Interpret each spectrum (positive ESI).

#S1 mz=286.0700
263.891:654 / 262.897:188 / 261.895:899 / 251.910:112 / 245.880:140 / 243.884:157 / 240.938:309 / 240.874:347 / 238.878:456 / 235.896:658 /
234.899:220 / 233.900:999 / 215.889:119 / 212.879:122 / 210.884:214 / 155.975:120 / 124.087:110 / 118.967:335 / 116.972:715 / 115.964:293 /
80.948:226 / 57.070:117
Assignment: Unassigned. RT = 464 s

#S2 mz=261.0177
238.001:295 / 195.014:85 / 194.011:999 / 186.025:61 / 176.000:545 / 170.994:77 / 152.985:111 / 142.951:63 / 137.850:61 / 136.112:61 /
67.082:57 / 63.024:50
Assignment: Not annotated. RT = 382 s

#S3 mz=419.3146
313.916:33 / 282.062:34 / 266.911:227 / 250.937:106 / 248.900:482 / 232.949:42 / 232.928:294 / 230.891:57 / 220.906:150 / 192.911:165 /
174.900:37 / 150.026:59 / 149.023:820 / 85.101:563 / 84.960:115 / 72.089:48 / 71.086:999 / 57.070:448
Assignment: C26H43O4+; most likely C26H42O4 as [M+H]+. No structure assigned. Class: Benzene and substituted derivatives. RT = 476 s.
Possible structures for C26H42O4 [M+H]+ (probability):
Diisononyl phthalate, CC(C)CCCCCCOC(=O)c1ccccc1C(=O)OCCCCCCC(C)C: 30%
Bis(3,5,5-trimethylhexyl) phthalate, CC(CCOC(=O)c1ccccc1C(=O)OCCC(C)CC(C)(C)C)CC(C)(C)C: 7%
not listed: 63%
Annotated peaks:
57.070 C4H9+
71.086 C5H11+
85.101 C6H13+
149.023 C8H5O3+

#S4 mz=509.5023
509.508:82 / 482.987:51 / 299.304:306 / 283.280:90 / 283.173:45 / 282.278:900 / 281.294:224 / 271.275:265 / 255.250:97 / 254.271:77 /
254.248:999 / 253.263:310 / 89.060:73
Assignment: C32H65N2O2+; most likely C32H64N2O2 as [M+H]+. No structure assigned. Class: Fatty Acyls. RT = 429 s.
Possible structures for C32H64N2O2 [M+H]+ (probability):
N-[2-(tetradecanoylamino)ethyl]hexadecanamide, CCCCCCCCCCCCCCCC(=O)NCCNC(=O)CCCCCCCCCCCCC: 50%
not listed: 50%
Annotated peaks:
253.263 C16H33N2+
254.248 C16H32NO+
271.275 C16H35N2O+
281.294 C18H37N2+
282.278 C18H36NO+
299.304 C18H39N2O+
509.508 C32H65N2O2+ (precursor)

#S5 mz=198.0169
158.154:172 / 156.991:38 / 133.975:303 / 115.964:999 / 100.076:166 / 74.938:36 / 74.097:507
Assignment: Not annotated. RT = 421 s

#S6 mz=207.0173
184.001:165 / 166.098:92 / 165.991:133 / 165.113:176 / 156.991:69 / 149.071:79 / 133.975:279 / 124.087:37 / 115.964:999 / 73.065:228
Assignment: No confident match or formula. RT = 428 s

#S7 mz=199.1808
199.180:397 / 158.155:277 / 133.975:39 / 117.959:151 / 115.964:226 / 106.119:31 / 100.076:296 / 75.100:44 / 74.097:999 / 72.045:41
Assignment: C11H23N2O+; most likely C11H22N2O as [M+H]+. No structure assigned. Class: Organic carbonic acids and derivatives. RT = 376 s.
Possible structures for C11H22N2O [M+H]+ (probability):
3-cyclohexyl-1,1-diethylurea, CCN(CC)C(=O)NC1CCCCC1: 19%
not listed: 81%
Annotated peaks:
72.045 C3H6NO+
74.097 C4H12N+
100.076 C5H10NO+ (loss of C6H13N)
158.155 C9H20NO+ (loss of C2H3N)
199.180 C11H23N2O+ (precursor)

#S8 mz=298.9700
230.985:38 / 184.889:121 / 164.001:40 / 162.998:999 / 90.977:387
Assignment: No confident match or formula. RT = 454 s

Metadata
Organism or sample type: Rattus norvegicus
Mass spectrometer: Q Exactive
Preparation in this study: Fecal pellets (50 mg) extracted with 50% MeOH, bead homogenized, lyophilized, resuspended in 50% MeOH; Vanquish UHPLC Kinetex C18, Q Exactive, positive mode, MS/MS.
Sample: material: feces
Project: ONR RatStudy
